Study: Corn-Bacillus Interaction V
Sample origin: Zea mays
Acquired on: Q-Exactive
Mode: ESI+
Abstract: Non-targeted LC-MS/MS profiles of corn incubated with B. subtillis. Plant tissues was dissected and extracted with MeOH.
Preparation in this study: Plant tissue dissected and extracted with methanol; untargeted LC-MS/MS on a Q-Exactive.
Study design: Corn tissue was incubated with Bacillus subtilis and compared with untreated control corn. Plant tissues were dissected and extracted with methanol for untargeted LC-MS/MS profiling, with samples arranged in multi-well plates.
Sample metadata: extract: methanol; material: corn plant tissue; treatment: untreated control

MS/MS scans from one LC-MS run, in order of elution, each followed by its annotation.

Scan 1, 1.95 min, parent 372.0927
strong (>30%): 166.0500 [C8H8NO3+] 194.0449 [C9H8NO4+] 147.0441 [C9H7O2+]
medium (5-30%): 110.0601 [C6H8NO+] 148.0474 212.0554 [C9H10NO5+] 138.0550 [C7H8NO2+] 123.0440 [C7H7O2+] 95.0492 [C6H7O+]
weak (<5%): 119.0493 [C8H7O+] 122.0600 [C7H8NO+] 85.0285 151.0264
Composition C15H18NO10+; not identified further. (p = 1.00)

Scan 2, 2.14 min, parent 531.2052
strong (>30%): 369.1525 [C16H26NaO8+]
medium (5-30%): 203.0529 [C6H12NaO6+] 140.0683 370.1552 163.0414 148.0623 166.0521 369.2455
weak (<5%): 370.2284 189.0905 329.0900 380.0995 160.0385 85.0290 130.0510 277.1936 371.1701 351.2331 370.1191 176.0739 127.0396 163.0289 163.1146
Ion C22H36NaO13+, likely [M+Na]+ of C22H36O13; structure open. (p = 0.95)

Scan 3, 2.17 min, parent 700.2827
strong (>30%): 175.0754 [C11H11O2+] 137.0598 [C8H9O2+]
medium (5-30%): 187.0754 [C12H11O2+] 235.0966 [C13H15O4+] 205.0862 [C12H13O3+] 176.0789 291.1015 [C19H15O3+] 323.1270 [C20H19O4+] 341.1393 [C20H21O5+] 189.0915 [C12H13O2+]
weak (<5%): 85.0286 [C4H5O2+] 143.0492 [C10H7O+] 271.0958 [C16H15O4+] 138.0630 236.1040 188.0790 217.0863 [C13H13O3+] 447.3485 206.0893 311.1320 175.0543 157.0671 160.0542 161.0614 324.1372 263.1110 342.1468 365.1645
C32H42O16, seen as [M+NH4]+. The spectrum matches Pinoresinol diglucoside, COc1cc(C2OCC3C(c4ccc(OC5OC(CO)C(O)C(O)C5O)c(OC)c4)OCC23)ccc1OC1OC(CO)C(O)C(O)C1O (MSI level 2). Regioisomers cannot be ruled out by MS2.

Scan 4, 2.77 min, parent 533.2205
strong (>30%): 515.2098 [C22H36NaO12+] 501.1942 [C21H34NaO12+] 372.2747 431.1885 [C18H32NaO10+] 429.1723 [C18H30NaO10+] 361.0233 516.2127
medium (5-30%): 457.2041 [C20H34NaO10+] 473.1997 [C20H34NaO11+] 502.1980 354.2643 427.1948 280.2265 487.0540 430.1777 458.2069 362.0269 474.2043 379.0345 517.2186 85.0294 [C4H5O2+] 373.2778
weak (<5%): 259.0785 [C9H16NaO7+] 353.1573 [C16H26NaO7+] 343.0127 298.1786 203.0528 [C6H12NaO6+] 339.1448
Ion C22H38NaO13+, likely [M+Na]+ of C22H38O13; structure open. (p = 0.90)

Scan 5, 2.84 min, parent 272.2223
strong (>30%): 272.2217 [precursor] 254.2109 [C15H28NO2+]
medium (5-30%): 81.0700 [C6H9+] 232.9285 123.1168 [C9H15+] 151.1118 250.9386 195.1018 95.0856 [C7H11+] 133.1015 [C10H13+] 198.1519 255.2188 105.0709 [C8H9+] 88.1130 109.0659 84.9607 93.0707 [C7H9+] 184.1356 153.0930
weak (<5%): 121.1023 109.1021 [C8H13+] 87.0812 [C5H11O+] 107.0865 [C8H11+] 87.0087 [C3H3O3+] 204.9363 192.9129 119.0868 166.1245
Composition C15H30NO3+; not identified further. (p = 0.97)

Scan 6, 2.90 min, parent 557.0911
strong (>30%): 557.0901 [precursor] 309.0362 [C15H10NaO6+]
medium (5-30%): 513.1009 [C23H22NaO12+] 308.0284 [C15H9NaO6+•] 271.0423 [C9H12NaO8+] 471.0982 310.0456 [C15H11NaO6+•] 514.1111 227.0551 [C10H11O6+]
weak (<5%): 395.2484 140.0700 185.0444 [C8H9O5+] 109.0290 [C6H5O2+] 85.0291 [C4H5O2+] 272.0512 432.1677 118.1277
Ion C24H22NaO14+, likely [M+Na]+ of C24H22O14; structure open. (p = 0.97).
Ranked candidates for C24H22O14 [M+Na]+: 49% UNII-Y21Y84KXUM, O=C(O)CC(=O)OCC1OC(Oc2c(-c3ccc(O)cc3)oc3cc(O)cc(O)c3c2=O)C(O)C(O)C1O; 13% O=C(O)CC(=O)OC1C(O)C(CO)OC(Oc2c(-c3ccc(O)cc3)oc3cc(O)cc(O)c3c2=O)C1O; 11% O=C(O)CC(=O)OC1C(CO)OC(Oc2c(-c3ccc(O)cc3)oc3cc(O)cc(O)c3c2=O)C(O)C1O; 27% not listed

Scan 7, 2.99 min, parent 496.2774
strong (>30%): 81.0701 [C6H9+] 85.0284 [C4H5O2+] 423.1599 145.0496 [C6H9O4+] 137.1342 395.1637
medium (5-30%): 352.1278 95.0864 [C7H11+] 411.1766 127.0404 334.1163 192.0682 184.0758 [C12H10NO+] 320.1508 302.1418 140.0695 109.0294 [C6H5O2+] 480.1867 163.0616 110.0724 224.0397 [C6H10NO8+] 447.3543 377.1574 462.1794 97.0289 [C5H5O2+] 177.0346 79.0545 [C6H7+] 95.0505
Ion C22H42NO11+, likely [M+NH4]+ of C22H38O11; structure open. (p = 0.98)

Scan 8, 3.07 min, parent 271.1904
strong (>30%): 95.0856 [C7H11+] 271.1902 [precursor] 81.0701 [C6H9+] 161.1326 [C12H17+]
medium (5-30%): 119.0856 [C9H11+] 83.0857 [C6H11+] 105.0700 [C8H9+] 133.1012 [C10H13+] 97.0648 [C6H9O+] 93.0700 [C7H9+] 91.0543 [C7H7+] 179.1432 [C12H19O+] 109.1012 [C8H13+] 79.0544 [C6H7+] 135.1168 [C10H15+] 121.1012 107.0857 [C8H11+] 96.0890 85.0649 [C5H9O+] 97.1012 [C7H13+] 137.1325 [C10H17+] 111.0804 [C7H11O+] 173.0124 123.0804 [C8H11O+] 99.0805 [C6H11O+] 162.1359 82.0741 137.0963 [C9H13O+]
Composition C15H27O4+; not identified further. (p = 1.00)

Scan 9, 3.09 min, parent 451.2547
strong (>30%): 271.1902 [C15H27O4+] 161.1327 [C12H17+]
medium (5-30%): 95.0856 [C7H11+] 179.1432 [C12H19O+] 272.1936 81.0701 [C6H9+] 119.0856 [C9H11+] 133.1012 [C10H13+] 105.0699 [C8H9+] 253.1800 [C15H25O3+] 135.1169 [C10H15+] 93.0699 [C7H9+] 83.0858 [C6H11+]
weak (<5%): 271.1629 97.0651 [C6H9O+] 162.1359 433.2443 [C21H37O9+] 91.0543 [C7H7+] 79.0544 109.1012 137.1343 197.1532 121.1016 107.0857 271.1499 180.1467 99.0815 97.1023
Ion C21H39O10+, likely [M+H]+ of C21H38O10; structure open. (p = 0.98)

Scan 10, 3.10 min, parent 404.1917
strong (>30%): 333.1333 [C18H21O6+] 195.1383 [C12H19O2+] 149.1326 [C11H17+] 351.1448 [C18H23O7+]
medium (5-30%): 93.0708 [C7H9+] 334.1420 [C18H22O6+•] 177.1298 81.0710 166.0523 315.1275 159.1193 369.1597 95.0864 [C7H11+] 121.1025 287.1310 121.0665 83.0863 [C6H11+] 213.1499 85.0290 [C4H5O2+] 147.1189 140.0701 117.0703 [C9H9+] 105.0707 [C8H9+] 79.0550 [C6H7+] 135.1184 166.0872 [C9H12NO2+] 243.0675 109.1021 [C8H13+]
Ion C18H30NO9+, likely [M+NH4]+ of C18H26O9; structure open. (p = 0.90)

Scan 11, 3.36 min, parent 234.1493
strong (>30%): 113.0597 [C6H9O2+] 122.0964 [C8H12N+] 105.0700 [C8H9+]
medium (5-30%): 234.1527 95.0491 [C6H7O+] 142.1227 [C8H16NO+] 85.0649 [C5H9O+] 114.0631 166.0524 136.0542 179.1090
weak (<5%): 170.9599 85.0292 [C4H5O2+] 210.9538 106.0743 177.0563 121.1020 84.9603 119.0862 123.1004
Composition C14H20NO2+; not identified further. (p = 1.00)

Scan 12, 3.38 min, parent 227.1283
strong (>30%): 227.1279 [precursor] 163.1118 [C11H15O+] 135.1168 [C10H15+] 81.0700 [C6H9+] 93.0699 [C7H9+] 95.0855 [C7H11+] 107.0856 [C8H11+]
medium (5-30%): 149.1326 [C11H17+] 145.1012 [C11H13+] 121.1012 79.0544 [C6H7+] 133.1012 [C10H13+] 159.1169 181.1224 [C11H17O2+] 83.0857 [C6H11+] 164.1151 109.1012 [C8H13+] 91.0542 [C7H7+] 119.0856 [C9H11+] 117.0700 [C9H9+] 136.1202 195.1378 97.0648 [C6H9O+] 177.1275 105.0699 [C8H9+] 107.0492 [C7H7O+] 95.0492 [C6H7O+] 131.0857 [C10H11+]
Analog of Dodecanedioic acid (O=C(O)CCCCCCCCCCC(=O)O); mass difference -4.0313, -H4. Formula C12H18O4, [M+H]+. The scaffold is a hypothesis.
